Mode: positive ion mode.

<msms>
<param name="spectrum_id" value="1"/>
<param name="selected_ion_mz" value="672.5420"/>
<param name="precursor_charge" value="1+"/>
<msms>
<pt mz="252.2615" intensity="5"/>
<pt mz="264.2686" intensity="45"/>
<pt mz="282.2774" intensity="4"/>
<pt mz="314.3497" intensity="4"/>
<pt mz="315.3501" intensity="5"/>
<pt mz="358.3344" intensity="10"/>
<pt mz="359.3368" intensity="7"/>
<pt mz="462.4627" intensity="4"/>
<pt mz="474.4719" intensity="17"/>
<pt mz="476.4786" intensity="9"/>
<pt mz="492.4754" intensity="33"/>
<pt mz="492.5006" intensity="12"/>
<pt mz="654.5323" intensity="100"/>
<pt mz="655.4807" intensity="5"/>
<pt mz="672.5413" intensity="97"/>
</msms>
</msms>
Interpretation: Head-group and chain ions give hexosylceramide: HexCer 18:1;O2/14:0, C38H73NO8, [M+H]+. RT 5.5 min.
Annotated peaks: 672.5413: C38H74NO8+ precursor | 654.5323: C38H72NO7+ (H2O lost) | 492.4754: C32H62NO2+ | 282.2774: C18H36NO+ | 264.2686: C18H34N+

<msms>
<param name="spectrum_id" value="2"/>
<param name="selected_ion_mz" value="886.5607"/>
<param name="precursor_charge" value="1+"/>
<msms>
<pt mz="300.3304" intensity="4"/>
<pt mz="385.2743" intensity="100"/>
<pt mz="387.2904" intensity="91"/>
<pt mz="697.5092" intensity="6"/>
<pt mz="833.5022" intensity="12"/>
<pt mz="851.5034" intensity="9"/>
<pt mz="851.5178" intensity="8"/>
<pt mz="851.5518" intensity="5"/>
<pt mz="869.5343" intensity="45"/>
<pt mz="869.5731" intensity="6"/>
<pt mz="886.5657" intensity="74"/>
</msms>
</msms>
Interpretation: Ion C50H81NO10P+, likely [M+NH4]+ of C50H77O10P; structure open. Class: Glycerophospholipids. (p = 0.96). RT 5.0 min.
Annotated peaks: 886.5657: C50H81NO10P+ precursor | 869.5343: C50H78O10P+ (NH3 lost) | 851.5178: C50H76O9P+ (H2O + NH3 lost) | 387.2904: C25H39O3+ | 385.2743: C25H37O3+

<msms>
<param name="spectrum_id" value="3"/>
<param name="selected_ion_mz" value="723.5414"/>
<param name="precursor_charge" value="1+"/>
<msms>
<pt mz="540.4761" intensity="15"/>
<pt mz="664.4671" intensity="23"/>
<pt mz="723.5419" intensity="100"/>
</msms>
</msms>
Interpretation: Ion C39H77N2NaO6P+, likely [M+Na]+ of C39H77N2O6P; structure open. Class: Sphingolipids. (p = 0.97). RT 5.3 min.
Annotated peaks: 723.5419: C39H77N2NaO6P+ precursor | 664.4671: C36H68NNaO6P+ (C3H9N lost)

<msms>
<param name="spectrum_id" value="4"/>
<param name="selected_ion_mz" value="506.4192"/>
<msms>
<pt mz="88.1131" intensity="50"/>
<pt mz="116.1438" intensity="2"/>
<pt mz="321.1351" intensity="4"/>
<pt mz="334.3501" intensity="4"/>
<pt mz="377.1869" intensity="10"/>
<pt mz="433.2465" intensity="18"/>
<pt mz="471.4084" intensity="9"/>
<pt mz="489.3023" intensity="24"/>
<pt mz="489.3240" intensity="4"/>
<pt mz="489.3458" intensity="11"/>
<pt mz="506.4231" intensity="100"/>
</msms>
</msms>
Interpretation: No confident match or formula. RT 4.8 min.

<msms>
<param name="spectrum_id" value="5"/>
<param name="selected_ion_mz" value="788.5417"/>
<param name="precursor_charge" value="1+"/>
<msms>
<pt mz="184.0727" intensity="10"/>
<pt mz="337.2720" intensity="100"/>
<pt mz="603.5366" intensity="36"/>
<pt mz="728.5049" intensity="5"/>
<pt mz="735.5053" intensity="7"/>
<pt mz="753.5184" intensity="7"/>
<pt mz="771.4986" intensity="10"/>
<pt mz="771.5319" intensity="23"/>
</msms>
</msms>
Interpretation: Fragments are those of a phosphatidylserine. Mass fits PS 36:2, C42H78NO10P, as [M+H]+. RT 4.8 min.
Annotated peaks: 603.5366: C39H71O4+ | 337.2720: C21H37O3+

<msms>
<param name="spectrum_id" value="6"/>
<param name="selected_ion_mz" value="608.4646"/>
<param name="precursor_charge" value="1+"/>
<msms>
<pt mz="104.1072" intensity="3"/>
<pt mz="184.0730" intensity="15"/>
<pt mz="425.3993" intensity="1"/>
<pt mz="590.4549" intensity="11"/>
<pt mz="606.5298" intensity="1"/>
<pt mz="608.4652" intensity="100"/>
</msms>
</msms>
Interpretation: [M+H]+ of LPC 24:0, C32H66NO7P (rule-based lipid annotation). RT 5.2 min.
Annotated peaks: 608.4652: C32H67NO7P+ precursor | 590.4549: C32H65NO6P+ (H2O lost) | 425.3993: C27H53O3+ | 184.0730: C5H15NO4P+ | 104.1072: C5H14NO+

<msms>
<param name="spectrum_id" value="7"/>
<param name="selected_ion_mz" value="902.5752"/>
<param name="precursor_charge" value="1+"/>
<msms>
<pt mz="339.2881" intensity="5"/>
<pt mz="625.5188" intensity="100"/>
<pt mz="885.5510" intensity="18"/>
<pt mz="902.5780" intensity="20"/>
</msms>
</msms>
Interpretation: Ion C47H85NO13P+, likely [M+NH4]+ of C47H81O13P; structure open. (p = 1.00). RT 5.4 min.
Annotated peaks: 902.5780: C47H85NO13P+ precursor | 885.5510: C47H82O13P+ (NH3 lost) | 339.2881: C21H39O3+

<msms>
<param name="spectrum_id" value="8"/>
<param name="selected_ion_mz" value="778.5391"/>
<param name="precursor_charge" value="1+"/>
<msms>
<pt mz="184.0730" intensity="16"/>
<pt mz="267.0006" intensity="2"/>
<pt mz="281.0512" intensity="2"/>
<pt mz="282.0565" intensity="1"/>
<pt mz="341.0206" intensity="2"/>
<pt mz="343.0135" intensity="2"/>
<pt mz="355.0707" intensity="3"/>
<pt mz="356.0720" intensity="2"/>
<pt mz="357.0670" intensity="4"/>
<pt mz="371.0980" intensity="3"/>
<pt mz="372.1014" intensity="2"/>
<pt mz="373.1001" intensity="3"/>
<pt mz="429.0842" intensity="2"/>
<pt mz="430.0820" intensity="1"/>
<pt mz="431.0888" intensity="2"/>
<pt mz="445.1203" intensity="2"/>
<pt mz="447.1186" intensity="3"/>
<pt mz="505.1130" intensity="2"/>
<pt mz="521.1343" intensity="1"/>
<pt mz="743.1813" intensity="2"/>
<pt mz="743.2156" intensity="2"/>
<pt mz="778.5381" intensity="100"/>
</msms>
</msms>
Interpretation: PC 36:6, C44H76NO8P, [M+H]+; phosphatidylcholine by its class-specific fragments. RT 5.5 min.
Annotated peaks: 778.5381: C44H77NO8P+ precursor | 355.0707: C19H16O5P+ | 184.0730: C5H15NO4P+

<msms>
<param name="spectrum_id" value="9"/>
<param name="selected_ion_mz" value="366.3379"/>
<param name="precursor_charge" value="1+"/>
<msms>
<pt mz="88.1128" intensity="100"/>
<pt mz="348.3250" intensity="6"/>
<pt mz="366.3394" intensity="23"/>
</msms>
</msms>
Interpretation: The ion is C23H44NO2+. (p = 0.99). RT 4.8 min.
Chance of each structure for C23H43NO2 [M+H]+: N-pentyl-11-[(2S,3R)-3-pentyloxiran-2-yl]undec-9-enamide, CCCCCNC(=O)CCCCCCCC=CCC1OC1CCCCC, p=0.25 | not listed, p=0.75
Annotated peaks: 366.3394: C23H44NO2+ precursor | 348.3250: C23H42NO+ (H2O lost) | 88.1128: C5H14N+

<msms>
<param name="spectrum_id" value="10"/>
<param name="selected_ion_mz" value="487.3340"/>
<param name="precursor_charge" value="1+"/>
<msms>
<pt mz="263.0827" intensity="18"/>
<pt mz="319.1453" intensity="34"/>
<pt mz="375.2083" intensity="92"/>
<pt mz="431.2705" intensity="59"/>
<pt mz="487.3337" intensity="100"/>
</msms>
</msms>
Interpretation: Ion C30H48O3P+, likely [M+H]+ of C30H47O3P; structure open. Class: Benzene and substituted derivatives. (p = 0.98). RT 5.0 min.
Chance of each structure for C30H47O3P [M+H]+: CCP(=O)(Oc1ccc(C(C)(C)C)cc1C(C)(C)C)Oc1ccc(C(C)(C)C)cc1C(C)(C)C (in silico), p=0.08 | bis(2,4-ditert-butyl-6-methylphenyl) hydrogen phosphite, Cc1cc(C(C)(C)C)cc(C(C)(C)C)c1OP(O)Oc1c(C)cc(C(C)(C)C)cc1C(C)(C)C, p=0.06 | bis(2,4-ditert-butylphenyl) ethyl phosphite, CCOP(Oc1ccc(C(C)(C)C)cc1C(C)(C)C)Oc1ccc(C(C)(C)C)cc1C(C)(C)C, p=0.04 | bis(2,6-ditert-butyl-4-methylphenyl) hydrogen phosphite, Cc1cc(C(C)(C)C)c(OP(O)Oc2c(C(C)(C)C)cc(C)cc2C(C)(C)C)c(C(C)(C)C)c1, p=0.04 | not listed, p=0.78
Annotated peaks: 487.3337: C30H48O3P+ precursor | 431.2705: C26H40O3P+ (C4H8 lost) | 375.2083: C22H32O3P+ | 319.1453: C18H24O3P+ | 263.0827: C14H16O3P+

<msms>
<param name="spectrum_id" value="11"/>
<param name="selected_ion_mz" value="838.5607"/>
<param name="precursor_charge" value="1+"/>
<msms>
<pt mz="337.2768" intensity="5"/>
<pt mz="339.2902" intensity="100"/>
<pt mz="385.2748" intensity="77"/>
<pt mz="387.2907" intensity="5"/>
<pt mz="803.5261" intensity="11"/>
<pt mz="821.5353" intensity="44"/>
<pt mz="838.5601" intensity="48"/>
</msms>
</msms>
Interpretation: Ion formula probably C46H81NO10P+. RT 5.1 min.
Annotated peaks: 838.5601: C46H81NO10P+ precursor | 821.5353: C46H78O10P+ (NH3 lost) | 803.5261: C46H76O9P+ (H2O + NH3 lost) | 387.2907: C25H39O3+ | 385.2748: C25H37O3+ | 339.2902: C21H39O3+

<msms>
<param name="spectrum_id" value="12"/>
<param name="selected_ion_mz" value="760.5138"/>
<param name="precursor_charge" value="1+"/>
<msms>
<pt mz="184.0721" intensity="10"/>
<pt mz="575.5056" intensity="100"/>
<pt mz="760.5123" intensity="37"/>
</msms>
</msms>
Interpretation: PS 34:2, C40H74NO10P, [M+H]+; phosphatidylserine by its class-specific fragments. RT 5.3 min.
Annotated peaks: 760.5123: C40H75NO10P+ precursor | 575.5056: C37H67O4+

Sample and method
Species: Mus musculus
Strain: C57BL/6
Time: 24 weeks of age
Material: dorsal root ganglia
Treatment: high-fat diet
Title: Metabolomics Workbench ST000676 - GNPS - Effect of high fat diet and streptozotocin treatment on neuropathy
